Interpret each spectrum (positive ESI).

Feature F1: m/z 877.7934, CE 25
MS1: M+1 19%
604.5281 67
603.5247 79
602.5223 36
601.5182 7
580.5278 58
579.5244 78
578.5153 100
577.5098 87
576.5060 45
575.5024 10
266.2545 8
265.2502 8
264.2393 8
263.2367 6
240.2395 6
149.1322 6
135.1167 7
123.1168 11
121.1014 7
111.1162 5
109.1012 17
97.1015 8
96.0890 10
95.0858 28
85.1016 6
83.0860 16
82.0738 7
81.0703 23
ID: Ion formula C54H105N2O6+; adduct and structure open. Another ion of the same compound would help confirm this. Estimated probability 0.94. Observed at 995 s.
Fragment ions: 603.5247 C38H69NO4+• | 601.5182 C34H69N2O6+ | 578.5153 C36H68NO4+ | 577.5098 C36H67NO4+• | 263.2367 C18H31O+ | 149.1322 C11H17+ | 135.1167 C10H15+ | 123.1168 C9H15+ | 121.1014 C9H13+ | 111.1162 C8H15+ | 109.1012 C8H13+ | 97.1015 C7H13+ | 95.0858 C7H11+ | 85.1016 C6H13+ | 83.0860 C6H11+ | 81.0703 C6H9+

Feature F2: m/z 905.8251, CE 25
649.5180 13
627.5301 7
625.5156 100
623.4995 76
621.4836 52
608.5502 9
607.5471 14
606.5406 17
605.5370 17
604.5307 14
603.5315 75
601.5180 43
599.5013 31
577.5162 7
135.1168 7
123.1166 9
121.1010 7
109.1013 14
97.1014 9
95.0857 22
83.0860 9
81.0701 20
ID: Ion formula C56H109N2O6+; adduct and structure open. Another ion of the same compound would help confirm this. Estimated probability 0.93. Observed at 999 s.
Fragment ions: 627.5301 C36H71N2O6+ | 625.5156 C36H69N2O6+ | 623.4995 C36H67N2O6+ | 604.5307 C38H70NO4+ | 603.5315 C34H71N2O6+ | 601.5180 C34H69N2O6+ | 599.5013 C34H67N2O6+ | 577.5162 C32H69N2O6+ | 135.1168 C10H15+ | 123.1166 C9H15+ | 121.1010 C9H13+ | 109.1013 C8H13+ | 97.1014 C7H13+ | 95.0857 C7H11+ | 83.0860 C6H11+ | 81.0701 C6H9+

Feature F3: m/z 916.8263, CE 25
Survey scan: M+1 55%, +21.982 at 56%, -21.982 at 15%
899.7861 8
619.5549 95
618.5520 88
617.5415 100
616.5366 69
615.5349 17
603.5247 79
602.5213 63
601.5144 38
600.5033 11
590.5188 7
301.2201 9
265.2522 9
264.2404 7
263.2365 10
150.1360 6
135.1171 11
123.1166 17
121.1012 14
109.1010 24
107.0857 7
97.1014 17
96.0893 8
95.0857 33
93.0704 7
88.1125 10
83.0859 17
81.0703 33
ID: The ion is best explained as C58H110NO6+. Observed at 1002 s.
Fragment ions: 619.5549 C39H73NO4+• | 617.5415 C39H71NO4+• | 615.5349 C40H71O4+ | 603.5247 C38H69NO4+• | 265.2522 C18H33O+ | 263.2365 C18H31O+ | 135.1171 C10H15+ | 123.1166 C9H15+ | 121.1012 C9H13+ | 109.1010 C8H13+ | 107.0857 C8H11+ | 97.1014 C7H13+ | 95.0857 C7H11+ | 93.0704 C7H9+ | 88.1125 C5H14N+ | 83.0859 C6H11+ | 81.0703 C6H9+

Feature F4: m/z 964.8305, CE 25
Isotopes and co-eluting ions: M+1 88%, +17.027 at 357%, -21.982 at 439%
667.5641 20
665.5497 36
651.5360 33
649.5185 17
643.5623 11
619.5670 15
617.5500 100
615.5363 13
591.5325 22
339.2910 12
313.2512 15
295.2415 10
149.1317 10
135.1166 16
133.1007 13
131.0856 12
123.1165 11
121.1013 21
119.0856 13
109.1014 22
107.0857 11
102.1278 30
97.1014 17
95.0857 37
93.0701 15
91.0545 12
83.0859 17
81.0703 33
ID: Ion formula C62H110NO6+; adduct and structure open. Class: Glycerolipids. Estimated probability 0.99. Observed at 1004 s.
Fragment ions: 665.5497 C44H73O4+ | 651.5360 C43H71O4+ | 649.5185 C43H69O4+ | 619.5670 C40H75O4+ | 617.5500 C40H73O4+ | 615.5363 C40H71O4+ | 339.2910 C21H39O3+ | 295.2415 C22H31+ | 135.1166 C10H15+ | 133.1007 C10H13+ | 131.0856 C10H11+ | 123.1165 C9H15+ | 121.1013 C9H13+ | 119.0856 C9H11+ | 109.1014 C8H13+ | 107.0857 C8H11+ | 97.1014 C7H13+ | 95.0857 C7H11+ | 93.0701 C7H9+ | 91.0545 C7H7+ | 83.0859 C6H11+ | 81.0703 C6H9+

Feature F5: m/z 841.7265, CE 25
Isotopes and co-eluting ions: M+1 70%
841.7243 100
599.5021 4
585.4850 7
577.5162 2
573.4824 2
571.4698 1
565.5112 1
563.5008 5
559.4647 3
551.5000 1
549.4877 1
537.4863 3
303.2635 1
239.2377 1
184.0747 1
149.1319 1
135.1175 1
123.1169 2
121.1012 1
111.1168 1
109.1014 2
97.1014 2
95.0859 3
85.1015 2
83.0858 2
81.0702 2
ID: Likely formula C52H98O6 ([M+Na]+, ion C52H98NaO6+). Class: Glycerolipids. Estimated probability 0.90. Observed at 1004 s.
Fragment ions: 841.7243 C52H98NaO6+ (precursor) | 599.5021 C37H68NaO4+ | 585.4850 C36H66NaO4+ | 577.5162 C35H70NaO4+ | 571.4698 C35H64NaO4+ | 563.5008 C34H68NaO4+ | 551.5000 C33H68NaO4+ | 239.2377 C16H31O+ | 149.1319 C11H17+ | 135.1175 C10H15+ | 123.1169 C9H15+ | 121.1012 C9H13+ | 111.1168 C8H15+ | 109.1014 C8H13+ | 97.1014 C7H13+ | 95.0859 C7H11+ | 85.1015 C6H13+ | 83.0858 C6H11+ | 81.0702 C6H9+

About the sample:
Species: Mus musculus
MS platform: Thermo Q Exactive Plus Orbitrap
Run details: method: positive mode, reversed phase C18; time: 3 h NAC; material: liver; treatment: 24 h fasting then N-acetylcysteine; genotype: wild type; chromatography: Reversed phase; ACQUITY UPLC CSH C18 (100 x 2.1mm,1.7um)
Study: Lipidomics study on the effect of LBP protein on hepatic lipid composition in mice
